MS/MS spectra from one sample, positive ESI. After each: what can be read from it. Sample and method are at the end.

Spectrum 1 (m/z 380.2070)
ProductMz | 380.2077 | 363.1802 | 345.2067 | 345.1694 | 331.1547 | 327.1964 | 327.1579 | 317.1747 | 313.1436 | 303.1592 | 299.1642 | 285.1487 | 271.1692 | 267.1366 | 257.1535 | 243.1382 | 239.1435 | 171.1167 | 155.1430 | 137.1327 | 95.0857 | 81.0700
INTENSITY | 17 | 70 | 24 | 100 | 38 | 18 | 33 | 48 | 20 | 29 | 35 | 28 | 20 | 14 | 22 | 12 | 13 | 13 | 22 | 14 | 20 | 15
Likely formula C20H26O6 ([M+NH4]+, ion C20H30NO6+). RT 487 s.
Fragment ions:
- 81.0700 C6H9+
- 95.0857 C7H11+
- 137.1327 C10H17+
- 155.1430 C10H19O+
- 171.1167 C13H15+
- 239.1435 C17H19O+
- 243.1382 C16H19O2+
- 257.1535 C17H21O2+
- 271.1692 C18H23O2+
- 285.1487 C18H21O3+
- 299.1642 C19H23O3+
- 303.1592 C18H23O4+
- 313.1436 C19H21O4+
- 317.1747 C19H25O4+
- 331.1547 C19H23O5+
- 345.1694 C20H25O5+
- 363.1802 C20H27O6+
- 380.2077 C20H30NO6+ (precursor)

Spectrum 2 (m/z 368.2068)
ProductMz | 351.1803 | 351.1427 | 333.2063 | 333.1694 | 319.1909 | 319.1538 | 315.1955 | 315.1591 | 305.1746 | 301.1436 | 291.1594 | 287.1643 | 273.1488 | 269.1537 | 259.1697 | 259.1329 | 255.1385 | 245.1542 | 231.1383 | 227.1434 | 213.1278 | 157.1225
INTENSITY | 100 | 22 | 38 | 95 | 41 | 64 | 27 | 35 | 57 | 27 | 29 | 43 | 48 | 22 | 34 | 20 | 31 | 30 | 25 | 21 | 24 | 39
Likely formula C19H26O6 ([M+NH4]+, ion C19H30NO6+). RT 487 s.
Fragment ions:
- 157.1225 C9H17O2+
- 227.1434 C16H19O+
- 231.1383 C15H19O2+
- 245.1542 C16H21O2+
- 255.1385 C17H19O2+
- 259.1329 C16H19O3+
- 259.1697 C17H23O2+
- 269.1537 C18H21O2+
- 273.1488 C17H21O3+
- 287.1643 C18H23O3+
- 291.1594 C17H23O4+
- 301.1436 C18H21O4+
- 305.1746 C18H25O4+
- 315.1591 C19H23O4+
- 319.1538 C18H23O5+
- 333.1694 C19H25O5+
- 351.1803 C19H27O6+

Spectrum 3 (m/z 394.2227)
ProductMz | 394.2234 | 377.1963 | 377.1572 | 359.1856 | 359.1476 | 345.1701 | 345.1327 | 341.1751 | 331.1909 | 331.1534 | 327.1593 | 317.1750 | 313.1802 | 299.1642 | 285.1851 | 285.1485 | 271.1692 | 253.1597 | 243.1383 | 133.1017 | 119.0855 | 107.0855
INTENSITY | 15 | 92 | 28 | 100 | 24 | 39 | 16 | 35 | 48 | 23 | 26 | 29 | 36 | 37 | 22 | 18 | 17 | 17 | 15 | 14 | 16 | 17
Likely formula C21H28O6 ([M+NH4]+, ion C21H32NO6+). RT 488 s.
Fragment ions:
- 107.0855 C8H11+
- 119.0855 C9H11+
- 133.1017 C10H13+
- 243.1383 C16H19O2+
- 253.1597 C18H21O+
- 271.1692 C18H23O2+
- 285.1485 C18H21O3+
- 285.1851 C19H25O2+
- 299.1642 C19H23O3+
- 313.1802 C20H25O3+
- 317.1750 C19H25O4+
- 327.1593 C20H23O4+
- 331.1534 C19H23O5+
- 331.1909 C20H27O4+
- 341.1751 C21H25O4+
- 345.1701 C20H25O5+
- 359.1856 C21H27O5+
- 377.1963 C21H29O6+
- 394.2234 C21H32NO6+ (precursor)

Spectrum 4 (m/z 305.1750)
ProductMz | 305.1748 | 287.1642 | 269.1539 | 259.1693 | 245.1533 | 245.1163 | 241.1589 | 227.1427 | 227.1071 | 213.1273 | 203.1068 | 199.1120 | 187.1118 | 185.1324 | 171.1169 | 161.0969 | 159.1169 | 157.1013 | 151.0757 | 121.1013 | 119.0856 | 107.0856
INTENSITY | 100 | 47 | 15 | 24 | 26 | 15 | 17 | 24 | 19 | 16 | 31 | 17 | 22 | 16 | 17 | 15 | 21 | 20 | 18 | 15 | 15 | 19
The ion is C18H25O4+. RT 488 s.
Fragment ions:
- 107.0856 C8H11+
- 119.0856 C9H11+
- 121.1013 C9H13+
- 151.0757 C9H11O2+
- 157.1013 C12H13+
- 159.1169 C12H15+
- 161.0969 C11H13O+
- 171.1169 C13H15+
- 185.1324 C14H17+
- 187.1118 C13H15O+
- 199.1120 C14H15O+
- 203.1068 C13H15O2+
- 213.1273 C15H17O+
- 227.1071 C15H15O2+
- 227.1427 C16H19O+
- 241.1589 C17H21O+
- 245.1533 C16H21O2+
- 259.1693 C17H23O2+
- 269.1539 C18H21O2+
- 287.1642 C18H23O3+
- 305.1748 C18H25O4+ (precursor)

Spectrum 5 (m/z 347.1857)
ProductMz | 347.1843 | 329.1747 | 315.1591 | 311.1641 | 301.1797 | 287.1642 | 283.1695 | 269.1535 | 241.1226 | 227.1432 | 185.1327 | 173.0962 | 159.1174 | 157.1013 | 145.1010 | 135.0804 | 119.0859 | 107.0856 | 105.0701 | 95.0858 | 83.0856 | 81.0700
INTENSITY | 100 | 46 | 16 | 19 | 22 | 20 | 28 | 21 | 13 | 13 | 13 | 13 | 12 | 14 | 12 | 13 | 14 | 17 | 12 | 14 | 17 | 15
The ion is C20H27O5+. RT 490 s.
Fragment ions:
- 81.0700 C6H9+
- 83.0856 C6H11+
- 95.0858 C7H11+
- 105.0701 C8H9+
- 107.0856 C8H11+
- 119.0859 C9H11+
- 135.0804 C9H11O+
- 145.1010 C11H13+
- 157.1013 C12H13+
- 159.1174 C12H15+
- 173.0962 C12H13O+
- 185.1327 C14H17+
- 227.1432 C16H19O+
- 241.1226 C16H17O2+
- 269.1535 C18H21O2+
- 283.1695 C19H23O2+
- 287.1642 C18H23O3+
- 301.1797 C19H25O3+
- 311.1641 C20H23O3+
- 315.1591 C19H23O4+
- 329.1747 C20H25O4+
- 347.1843 C20H27O5+ (precursor)

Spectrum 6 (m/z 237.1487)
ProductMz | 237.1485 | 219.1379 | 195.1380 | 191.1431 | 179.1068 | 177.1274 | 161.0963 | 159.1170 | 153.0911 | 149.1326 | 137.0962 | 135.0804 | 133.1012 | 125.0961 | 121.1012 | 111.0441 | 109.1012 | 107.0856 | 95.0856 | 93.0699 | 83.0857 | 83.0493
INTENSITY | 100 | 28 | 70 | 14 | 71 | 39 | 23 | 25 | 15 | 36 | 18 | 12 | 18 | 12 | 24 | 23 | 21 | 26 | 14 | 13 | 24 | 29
Likely formula C14H20O3 ([M+H]+, ion C14H21O3+). RT 490 s.
Fragment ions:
- 83.0493 C5H7O+
- 83.0857 C6H11+
- 93.0699 C7H9+
- 95.0856 C7H11+
- 107.0856 C8H11+
- 109.1012 C8H13+
- 111.0441 C6H7O2+
- 121.1012 C9H13+
- 125.0961 C8H13O+
- 133.1012 C10H13+
- 135.0804 C9H11O+
- 137.0962 C9H13O+
- 149.1326 C11H17+
- 153.0911 C9H13O2+
- 159.1170 C12H15+
- 161.0963 C11H13O+
- 177.1274 C12H17O+
- 179.1068 C11H15O2+
- 191.1431 C13H19O+
- 195.1380 C12H19O2+
- 219.1379 C14H19O2+
- 237.1485 C14H21O3+ (precursor)

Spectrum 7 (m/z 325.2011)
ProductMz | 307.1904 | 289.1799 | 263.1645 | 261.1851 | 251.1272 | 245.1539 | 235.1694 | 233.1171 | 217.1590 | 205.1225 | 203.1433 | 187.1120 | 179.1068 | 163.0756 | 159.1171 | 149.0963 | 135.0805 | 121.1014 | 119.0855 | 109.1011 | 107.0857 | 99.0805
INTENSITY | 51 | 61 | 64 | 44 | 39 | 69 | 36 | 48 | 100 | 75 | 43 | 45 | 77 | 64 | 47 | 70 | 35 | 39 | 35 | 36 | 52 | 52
The ion is C18H29O5+. RT 492 s.
Fragment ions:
- 99.0805 C6H11O+
- 107.0857 C8H11+
- 109.1011 C8H13+
- 119.0855 C9H11+
- 121.1014 C9H13+
- 135.0805 C9H11O+
- 149.0963 C10H13O+
- 159.1171 C12H15+
- 163.0756 C10H11O2+
- 179.1068 C11H15O2+
- 203.1433 C14H19O+
- 205.1225 C13H17O2+
- 217.1590 C15H21O+
- 235.1694 C15H23O2+
- 245.1539 C16H21O2+
- 251.1272 C14H19O4+
- 261.1851 C17H25O2+
- 263.1645 C16H23O3+
- 289.1799 C18H25O3+
- 307.1904 C18H27O4+

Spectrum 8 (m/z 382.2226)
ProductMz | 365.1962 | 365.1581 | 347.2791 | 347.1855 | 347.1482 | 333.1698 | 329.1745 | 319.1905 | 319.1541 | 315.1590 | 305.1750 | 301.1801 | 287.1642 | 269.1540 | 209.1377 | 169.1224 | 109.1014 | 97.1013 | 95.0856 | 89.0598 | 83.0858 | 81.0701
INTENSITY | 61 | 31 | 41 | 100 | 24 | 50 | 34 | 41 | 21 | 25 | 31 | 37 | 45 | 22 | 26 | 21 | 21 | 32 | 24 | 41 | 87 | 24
Likely formula C20H28O6 ([M+NH4]+, ion C20H32NO6+). RT 492 s.
Fragment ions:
- 81.0701 C6H9+
- 83.0858 C6H11+
- 89.0598 C4H9O2+
- 95.0856 C7H11+
- 97.1013 C7H13+
- 109.1014 C8H13+
- 169.1224 C10H17O2+
- 209.1377 C9H21O5+
- 269.1540 C18H21O2+
- 287.1642 C18H23O3+
- 301.1801 C19H25O3+
- 305.1750 C18H25O4+
- 315.1590 C19H23O4+
- 319.1541 C18H23O5+
- 319.1905 C19H27O4+
- 329.1745 C20H25O4+
- 333.1698 C19H25O5+
- 347.1855 C20H27O5+
- 365.1962 C20H29O6+

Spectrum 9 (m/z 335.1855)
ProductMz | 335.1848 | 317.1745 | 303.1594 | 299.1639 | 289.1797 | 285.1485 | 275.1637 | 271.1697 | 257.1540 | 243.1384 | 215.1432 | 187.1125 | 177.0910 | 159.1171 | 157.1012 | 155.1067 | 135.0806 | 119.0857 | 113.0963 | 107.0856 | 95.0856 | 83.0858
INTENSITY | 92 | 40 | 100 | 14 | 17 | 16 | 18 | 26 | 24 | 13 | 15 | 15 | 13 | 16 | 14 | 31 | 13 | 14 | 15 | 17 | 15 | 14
The ion is C19H27O5+. RT 493 s.
Fragment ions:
- 83.0858 C6H11+
- 95.0856 C7H11+
- 107.0856 C8H11+
- 113.0963 C7H13O+
- 119.0857 C9H11+
- 135.0806 C9H11O+
- 155.1067 C9H15O2+
- 157.1012 C12H13+
- 159.1171 C12H15+
- 177.0910 C11H13O2+
- 187.1125 C13H15O+
- 215.1432 C15H19O+
- 243.1384 C16H19O2+
- 257.1540 C17H21O2+
- 271.1697 C18H23O2+
- 275.1637 C17H23O3+
- 285.1485 C18H21O3+
- 289.1797 C18H25O3+
- 299.1639 C19H23O3+
- 303.1594 C18H23O4+
- 317.1745 C19H25O4+
- 335.1848 C19H27O5+ (precursor)

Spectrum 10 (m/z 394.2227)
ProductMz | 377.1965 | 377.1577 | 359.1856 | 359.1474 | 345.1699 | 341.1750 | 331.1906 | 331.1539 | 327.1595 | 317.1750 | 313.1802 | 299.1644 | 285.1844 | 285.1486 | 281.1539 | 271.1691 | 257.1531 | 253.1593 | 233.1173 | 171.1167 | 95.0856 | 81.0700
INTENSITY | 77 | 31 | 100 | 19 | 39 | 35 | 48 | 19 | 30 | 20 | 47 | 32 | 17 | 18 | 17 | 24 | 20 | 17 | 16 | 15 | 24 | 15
Likely formula C21H28O6 ([M+NH4]+, ion C21H32NO6+). RT 494 s.
Fragment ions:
- 81.0700 C6H9+
- 95.0856 C7H11+
- 171.1167 C13H15+
- 233.1173 C14H17O3+
- 253.1593 C18H21O+
- 257.1531 C17H21O2+
- 271.1691 C18H23O2+
- 281.1539 C19H21O2+
- 285.1486 C18H21O3+
- 285.1844 C19H25O2+
- 299.1644 C19H23O3+
- 313.1802 C20H25O3+
- 317.1750 C19H25O4+
- 327.1595 C20H23O4+
- 331.1539 C19H23O5+
- 331.1906 C20H27O4+
- 341.1750 C21H25O4+
- 345.1699 C20H25O5+
- 359.1856 C21H27O5+
- 377.1965 C21H29O6+

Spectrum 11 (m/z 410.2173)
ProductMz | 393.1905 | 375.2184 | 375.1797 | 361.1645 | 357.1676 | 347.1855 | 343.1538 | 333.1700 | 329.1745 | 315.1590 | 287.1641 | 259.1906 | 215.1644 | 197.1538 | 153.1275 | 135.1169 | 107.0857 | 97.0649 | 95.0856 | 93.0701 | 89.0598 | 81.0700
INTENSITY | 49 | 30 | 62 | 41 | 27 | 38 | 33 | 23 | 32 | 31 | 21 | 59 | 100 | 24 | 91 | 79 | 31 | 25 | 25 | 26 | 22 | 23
Likely formula C21H28O7 ([M+NH4]+, ion C21H32NO7+). RT 495 s.
Fragment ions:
- 81.0700 C6H9+
- 89.0598 C4H9O2+
- 93.0701 C7H9+
- 95.0856 C7H11+
- 97.0649 C6H9O+
- 107.0857 C8H11+
- 135.1169 C10H15+
- 153.1275 C10H17O+
- 197.1538 C12H21O2+
- 215.1644 C12H23O3+
- 259.1906 C14H27O4+
- 287.1641 C18H23O3+
- 315.1590 C19H23O4+
- 329.1745 C20H25O4+
- 333.1700 C19H25O5+
- 343.1538 C20H23O5+
- 347.1855 C20H27O5+
- 361.1645 C20H25O6+
- 375.1797 C21H27O6+
- 393.1905 C21H29O7+

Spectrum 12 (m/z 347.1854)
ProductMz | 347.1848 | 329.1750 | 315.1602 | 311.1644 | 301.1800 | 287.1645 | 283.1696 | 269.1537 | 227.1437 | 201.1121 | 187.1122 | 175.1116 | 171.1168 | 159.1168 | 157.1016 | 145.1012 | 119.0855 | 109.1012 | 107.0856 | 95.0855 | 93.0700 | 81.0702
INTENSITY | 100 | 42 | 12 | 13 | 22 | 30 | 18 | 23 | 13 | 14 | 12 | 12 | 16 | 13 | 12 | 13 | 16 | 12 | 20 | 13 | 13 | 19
The ion is C20H27O5+. RT 496 s.
Fragment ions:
- 81.0702 C6H9+
- 93.0700 C7H9+
- 95.0855 C7H11+
- 107.0856 C8H11+
- 109.1012 C8H13+
- 119.0855 C9H11+
- 145.1012 C11H13+
- 157.1016 C12H13+
- 159.1168 C12H15+
- 171.1168 C13H15+
- 175.1116 C12H15O+
- 187.1122 C13H15O+
- 201.1121 C10H17O4+
- 227.1437 C16H19O+
- 269.1537 C18H21O2+
- 283.1696 C19H23O2+
- 287.1645 C18H23O3+
- 301.1800 C19H25O3+
- 311.1644 C20H23O3+
- 315.1602 C19H23O4+
- 329.1750 C20H25O4+
- 347.1848 C20H27O5+ (precursor)

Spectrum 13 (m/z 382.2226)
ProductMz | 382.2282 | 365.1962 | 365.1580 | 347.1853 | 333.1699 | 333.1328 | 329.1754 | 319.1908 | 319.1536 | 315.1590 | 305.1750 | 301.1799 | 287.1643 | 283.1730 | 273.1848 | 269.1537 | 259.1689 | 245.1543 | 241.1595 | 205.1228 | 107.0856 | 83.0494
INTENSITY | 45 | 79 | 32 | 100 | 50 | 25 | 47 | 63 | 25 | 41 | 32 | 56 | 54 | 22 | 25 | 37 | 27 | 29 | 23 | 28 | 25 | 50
Likely formula C20H28O6 ([M+NH4]+, ion C20H32NO6+). RT 498 s.
Fragment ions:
- 83.0494 C5H7O+
- 107.0856 C8H11+
- 205.1228 C13H17O2+
- 241.1595 C17H21O+
- 245.1543 C16H21O2+
- 259.1689 C17H23O2+
- 269.1537 C18H21O2+
- 273.1848 C18H25O2+
- 287.1643 C18H23O3+
- 301.1799 C19H25O3+
- 305.1750 C18H25O4+
- 315.1590 C19H23O4+
- 319.1536 C18H23O5+
- 319.1908 C19H27O4+
- 329.1754 C20H25O4+
- 333.1699 C19H25O5+
- 347.1853 C20H27O5+
- 365.1962 C20H29O6+

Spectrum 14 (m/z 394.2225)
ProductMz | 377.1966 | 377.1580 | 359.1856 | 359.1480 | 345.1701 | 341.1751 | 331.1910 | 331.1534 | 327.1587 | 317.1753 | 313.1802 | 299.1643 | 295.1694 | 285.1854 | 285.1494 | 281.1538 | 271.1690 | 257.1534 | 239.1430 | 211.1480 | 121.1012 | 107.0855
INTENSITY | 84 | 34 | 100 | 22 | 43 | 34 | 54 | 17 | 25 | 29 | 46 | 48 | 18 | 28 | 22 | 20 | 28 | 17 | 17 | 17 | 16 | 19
Likely formula C21H28O6 ([M+NH4]+, ion C21H32NO6+). RT 500 s.
Fragment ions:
- 107.0855 C8H11+
- 121.1012 C9H13+
- 211.1480 C16H19+
- 257.1534 C17H21O2+
- 271.1690 C18H23O2+
- 281.1538 C19H21O2+
- 285.1494 C18H21O3+
- 285.1854 C19H25O2+
- 295.1694 C20H23O2+
- 299.1643 C19H23O3+
- 313.1802 C20H25O3+
- 317.1753 C19H25O4+
- 327.1587 C20H23O4+
- 331.1534 C19H23O5+
- 331.1910 C20H27O4+
- 341.1751 C21H25O4+
- 345.1701 C20H25O5+
- 359.1856 C21H27O5+
- 377.1966 C21H29O6+

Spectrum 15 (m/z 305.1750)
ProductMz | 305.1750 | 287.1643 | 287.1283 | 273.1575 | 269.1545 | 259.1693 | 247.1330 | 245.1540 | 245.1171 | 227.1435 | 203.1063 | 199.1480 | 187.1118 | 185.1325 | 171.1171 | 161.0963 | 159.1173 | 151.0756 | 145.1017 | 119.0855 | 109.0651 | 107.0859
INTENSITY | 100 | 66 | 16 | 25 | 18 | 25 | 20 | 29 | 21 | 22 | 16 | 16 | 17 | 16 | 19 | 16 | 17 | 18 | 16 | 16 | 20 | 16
The ion is C18H25O4+. RT 501 s.
Fragment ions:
- 107.0859 C8H11+
- 109.0651 C7H9O+
- 119.0855 C9H11+
- 145.1017 C11H13+
- 151.0756 C9H11O2+
- 159.1173 C12H15+
- 161.0963 C11H13O+
- 171.1171 C13H15+
- 185.1325 C14H17+
- 187.1118 C13H15O+
- 199.1480 C15H19+
- 203.1063 C13H15O2+
- 227.1435 C16H19O+
- 245.1171 C15H17O3+
- 245.1540 C16H21O2+
- 247.1330 C15H19O3+
- 259.1693 C17H23O2+
- 269.1545 C18H21O2+
- 287.1643 C18H23O3+
- 305.1750 C18H25O4+ (precursor)

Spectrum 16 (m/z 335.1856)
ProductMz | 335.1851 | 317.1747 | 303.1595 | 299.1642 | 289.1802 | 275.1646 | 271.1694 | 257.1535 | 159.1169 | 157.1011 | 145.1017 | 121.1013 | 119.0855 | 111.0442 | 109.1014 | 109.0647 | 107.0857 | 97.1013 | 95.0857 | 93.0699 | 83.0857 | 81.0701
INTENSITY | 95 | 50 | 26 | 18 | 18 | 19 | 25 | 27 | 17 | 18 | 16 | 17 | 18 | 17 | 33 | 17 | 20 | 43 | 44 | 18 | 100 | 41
The ion is C19H27O5+. RT 501 s.
Fragment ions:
- 81.0701 C6H9+
- 83.0857 C6H11+
- 93.0699 C7H9+
- 95.0857 C7H11+
- 97.1013 C7H13+
- 107.0857 C8H11+
- 109.0647 C7H9O+
- 109.1014 C8H13+
- 111.0442 C6H7O2+
- 119.0855 C9H11+
- 121.1013 C9H13+
- 145.1017 C11H13+
- 157.1011 C12H13+
- 159.1169 C12H15+
- 257.1535 C17H21O2+
- 271.1694 C18H23O2+
- 275.1646 C17H23O3+
- 289.1802 C18H25O3+
- 299.1642 C19H23O3+
- 303.1595 C18H23O4+
- 317.1747 C19H25O4+
- 335.1851 C19H27O5+ (precursor)

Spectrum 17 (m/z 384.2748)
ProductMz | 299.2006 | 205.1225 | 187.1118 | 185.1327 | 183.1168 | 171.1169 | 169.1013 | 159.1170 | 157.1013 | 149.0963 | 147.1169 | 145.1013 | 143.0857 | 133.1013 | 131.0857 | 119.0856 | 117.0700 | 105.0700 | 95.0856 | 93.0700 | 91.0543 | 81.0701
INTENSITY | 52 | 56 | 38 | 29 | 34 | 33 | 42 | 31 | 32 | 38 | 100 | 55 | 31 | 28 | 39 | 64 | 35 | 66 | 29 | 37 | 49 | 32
Likely formula C21H34O5 ([M+NH4]+, ion C21H38NO5+). RT 502 s.
Fragment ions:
- 81.0701 C6H9+
- 91.0543 C7H7+
- 93.0700 C7H9+
- 95.0856 C7H11+
- 105.0700 C8H9+
- 117.0700 C9H9+
- 119.0856 C9H11+
- 131.0857 C10H11+
- 133.1013 C10H13+
- 143.0857 C11H11+
- 145.1013 C11H13+
- 147.1169 C11H15+
- 149.0963 C10H13O+
- 157.1013 C12H13+
- 159.1170 C12H15+
- 169.1013 C13H13+
- 171.1169 C13H15+
- 183.1168 C14H15+
- 185.1327 C14H17+
- 187.1118 C13H15O+
- 205.1225 C13H17O2+
- 299.2006 C20H27O2+

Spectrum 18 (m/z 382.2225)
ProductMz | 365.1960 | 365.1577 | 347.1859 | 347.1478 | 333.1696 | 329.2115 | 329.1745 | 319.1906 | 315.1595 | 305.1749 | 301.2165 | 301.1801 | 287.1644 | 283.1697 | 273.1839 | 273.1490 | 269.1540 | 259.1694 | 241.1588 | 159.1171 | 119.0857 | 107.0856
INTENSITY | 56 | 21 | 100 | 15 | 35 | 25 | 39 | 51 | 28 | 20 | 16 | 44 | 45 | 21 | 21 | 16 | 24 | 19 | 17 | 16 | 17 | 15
Likely formula C20H28O6 ([M+NH4]+, ion C20H32NO6+). RT 504 s.
Fragment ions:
- 107.0856 C8H11+
- 119.0857 C9H11+
- 159.1171 C12H15+
- 241.1588 C17H21O+
- 259.1694 C17H23O2+
- 269.1540 C18H21O2+
- 273.1490 C17H21O3+
- 283.1697 C19H23O2+
- 287.1644 C18H23O3+
- 301.1801 C19H25O3+
- 305.1749 C18H25O4+
- 315.1595 C19H23O4+
- 319.1906 C19H27O4+
- 329.1745 C20H25O4+
- 333.1696 C19H25O5+
- 347.1859 C20H27O5+
- 365.1960 C20H29O6+

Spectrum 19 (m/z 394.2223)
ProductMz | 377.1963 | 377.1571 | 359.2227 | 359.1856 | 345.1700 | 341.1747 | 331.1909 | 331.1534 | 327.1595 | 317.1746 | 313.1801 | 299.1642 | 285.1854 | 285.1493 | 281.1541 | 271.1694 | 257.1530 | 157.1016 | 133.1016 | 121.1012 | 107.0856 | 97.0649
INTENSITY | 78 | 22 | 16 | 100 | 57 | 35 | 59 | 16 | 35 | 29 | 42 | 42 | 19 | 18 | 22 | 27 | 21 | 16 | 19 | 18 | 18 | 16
Likely formula C21H28O6 ([M+NH4]+, ion C21H32NO6+). RT 506 s.
Fragment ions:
- 97.0649 C6H9O+
- 107.0856 C8H11+
- 121.1012 C9H13+
- 133.1016 C10H13+
- 157.1016 C12H13+
- 257.1530 C17H21O2+
- 271.1694 C18H23O2+
- 281.1541 C19H21O2+
- 285.1493 C18H21O3+
- 285.1854 C19H25O2+
- 299.1642 C19H23O3+
- 313.1801 C20H25O3+
- 317.1746 C19H25O4+
- 327.1595 C20H23O4+
- 331.1534 C19H23O5+
- 331.1909 C20H27O4+
- 341.1747 C21H25O4+
- 345.1700 C20H25O5+
- 359.1856 C21H27O5+
- 377.1963 C21H29O6+

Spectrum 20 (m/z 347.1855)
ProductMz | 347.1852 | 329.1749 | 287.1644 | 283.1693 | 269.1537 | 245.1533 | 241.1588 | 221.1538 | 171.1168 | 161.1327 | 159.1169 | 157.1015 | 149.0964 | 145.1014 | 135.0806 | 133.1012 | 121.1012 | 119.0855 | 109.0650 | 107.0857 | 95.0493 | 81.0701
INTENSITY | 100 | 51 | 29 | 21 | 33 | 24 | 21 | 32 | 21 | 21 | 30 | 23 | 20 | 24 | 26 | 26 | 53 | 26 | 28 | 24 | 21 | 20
The ion is C20H27O5+. RT 508 s.
Fragment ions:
- 81.0701 C6H9+
- 95.0493 C6H7O+
- 107.0857 C8H11+
- 109.0650 C7H9O+
- 119.0855 C9H11+
- 121.1012 C9H13+
- 133.1012 C10H13+
- 135.0806 C9H11O+
- 145.1014 C11H13+
- 149.0964 C10H13O+
- 157.1015 C12H13+
- 159.1169 C12H15+
- 161.1327 C12H17+
- 171.1168 C13H15+
- 221.1538 C14H21O2+
- 241.1588 C17H21O+
- 245.1533 C16H21O2+
- 269.1537 C18H21O2+
- 283.1693 C19H23O2+
- 287.1644 C18H23O3+
- 329.1749 C20H25O4+
- 347.1852 C20H27O5+ (precursor)

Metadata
Source given for the study: Ocean Environmental Samples
Acquired on: Q Exactive
Study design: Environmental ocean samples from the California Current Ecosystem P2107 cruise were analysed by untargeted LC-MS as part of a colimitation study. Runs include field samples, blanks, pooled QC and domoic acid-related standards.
Run details: method: Q Exactive
Study: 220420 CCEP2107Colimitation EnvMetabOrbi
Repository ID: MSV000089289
